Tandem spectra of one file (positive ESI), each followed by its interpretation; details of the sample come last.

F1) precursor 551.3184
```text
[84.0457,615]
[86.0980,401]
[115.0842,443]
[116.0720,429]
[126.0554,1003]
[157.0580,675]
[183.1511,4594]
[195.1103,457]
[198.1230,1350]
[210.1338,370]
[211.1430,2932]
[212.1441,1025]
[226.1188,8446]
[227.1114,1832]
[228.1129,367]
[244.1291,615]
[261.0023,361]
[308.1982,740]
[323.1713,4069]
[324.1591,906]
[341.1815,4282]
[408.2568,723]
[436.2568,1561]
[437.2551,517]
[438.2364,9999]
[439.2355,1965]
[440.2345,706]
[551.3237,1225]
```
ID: C26H43N6O7+; most likely C26H42N6O7 as [M+H]+. No structure assigned. Class: Polypeptides. tR 2.5 min.
Annotated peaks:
551.3237 precursor
437.2551 C25H33N4O3+
341.1815 C15H25N4O5+
323.1713 C15H23N4O4+
244.1291 C10H18N3O4+
227.1114 C8H19O7+
226.1188 C10H16N3O3+
211.1430 C11H19N2O2+
198.1230 C9H16N3O2+
126.0554 C6H8NO2+
Structure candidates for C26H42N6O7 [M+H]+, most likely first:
CCC(C)C(N)C(=O)N1CCCC1C(=O)N1CCCC1C(=O)NC(CCC(N)=O)C(=O)N1CCCC1C(=O)O (in silico): 0.08
CC(C)CC(N)C(=O)N1CCCC1C(=O)N1CCCC1C(=O)NC(CCC(N)=O)C(=O)N1CCCC1C(=O)O (in silico): 0.04
none of these: 0.88

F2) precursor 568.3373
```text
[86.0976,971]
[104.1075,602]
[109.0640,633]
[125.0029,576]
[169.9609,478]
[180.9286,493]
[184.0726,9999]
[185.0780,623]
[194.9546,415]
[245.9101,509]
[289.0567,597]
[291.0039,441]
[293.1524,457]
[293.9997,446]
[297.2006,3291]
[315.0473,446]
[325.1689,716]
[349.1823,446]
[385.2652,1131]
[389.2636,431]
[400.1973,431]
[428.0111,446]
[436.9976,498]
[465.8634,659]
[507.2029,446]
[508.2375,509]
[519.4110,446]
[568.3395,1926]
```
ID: [M+H]+ of LPC 22:6, C30H50NO7P (rule-based lipid annotation). tR 6.4 min.
Annotated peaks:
568.3395 precursor
293.1524 C20H21O2+
184.0726 C5H15NO4P+
109.0640 C7H9O+
104.1075 C5H14NO+

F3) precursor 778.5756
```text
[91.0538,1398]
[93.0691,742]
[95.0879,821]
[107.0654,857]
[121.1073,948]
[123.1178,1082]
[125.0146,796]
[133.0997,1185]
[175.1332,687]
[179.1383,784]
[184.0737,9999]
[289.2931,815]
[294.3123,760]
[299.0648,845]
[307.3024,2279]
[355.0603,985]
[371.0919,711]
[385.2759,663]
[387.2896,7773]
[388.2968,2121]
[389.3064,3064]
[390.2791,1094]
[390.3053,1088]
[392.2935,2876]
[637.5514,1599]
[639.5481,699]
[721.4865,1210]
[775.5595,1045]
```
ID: Composition C45H81NO7P+; not identified further. Class: Glycerophospholipids. tR 9.5 min.
Annotated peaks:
639.5481 C39H76O4P+
390.2791 C27H36NO+
388.2968 C21H43NO3P+
387.2896 C25H39O3+
184.0737 C5H15NO4P+
175.1332 C9H19O3+
93.0691 C7H9+
91.0538 C7H7+

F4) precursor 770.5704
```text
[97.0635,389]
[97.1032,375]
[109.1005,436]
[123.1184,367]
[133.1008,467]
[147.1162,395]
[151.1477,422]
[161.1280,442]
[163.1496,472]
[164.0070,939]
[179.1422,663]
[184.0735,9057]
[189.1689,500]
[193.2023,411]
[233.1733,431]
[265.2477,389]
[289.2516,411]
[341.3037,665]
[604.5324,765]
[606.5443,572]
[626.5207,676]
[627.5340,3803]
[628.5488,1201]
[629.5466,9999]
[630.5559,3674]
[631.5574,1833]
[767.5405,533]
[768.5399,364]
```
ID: Composition C43H81NO8P+; not identified further. Class: Glycerophospholipids. tR 9.6 min.
Annotated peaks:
630.5559 C37H77NO4P+
629.5466 C41H73O4+
627.5340 C41H71O4+
606.5443 C38H72NO4+
341.3037 C21H41O3+
289.2516 C20H33O+
233.1733 C12H25O4+
184.0735 C5H15NO4P+
179.1422 C12H19O+
151.1477 C11H19+
133.1008 C10H13+
109.1005 C8H13+

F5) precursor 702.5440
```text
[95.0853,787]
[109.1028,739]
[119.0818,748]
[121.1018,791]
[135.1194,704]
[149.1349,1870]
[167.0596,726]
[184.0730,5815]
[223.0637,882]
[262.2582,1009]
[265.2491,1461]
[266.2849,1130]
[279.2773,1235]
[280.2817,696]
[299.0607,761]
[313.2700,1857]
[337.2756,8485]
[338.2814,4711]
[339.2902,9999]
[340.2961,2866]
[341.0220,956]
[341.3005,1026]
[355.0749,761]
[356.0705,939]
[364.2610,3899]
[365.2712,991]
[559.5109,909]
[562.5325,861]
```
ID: Composition C39H77NO7P+; not identified further. tR 9.8 min.
Annotated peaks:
562.5325 C33H73NO3P+
339.2902 C21H39O3+
338.2814 C17H41NO3P+
337.2756 C24H35N+•
266.2849 C18H36N+
184.0730 C5H15NO4P+
121.1018 C9H13+
95.0853 C7H11+

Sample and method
Sample origin: Homo sapiens
MS platform: maXis
This injection: extract: methanol-water (4:1); clinical group: healthy; method: positive ESI, C18 RP-UPLC, maXis Impact, 5 uL injection; material: breast milk
MassIVE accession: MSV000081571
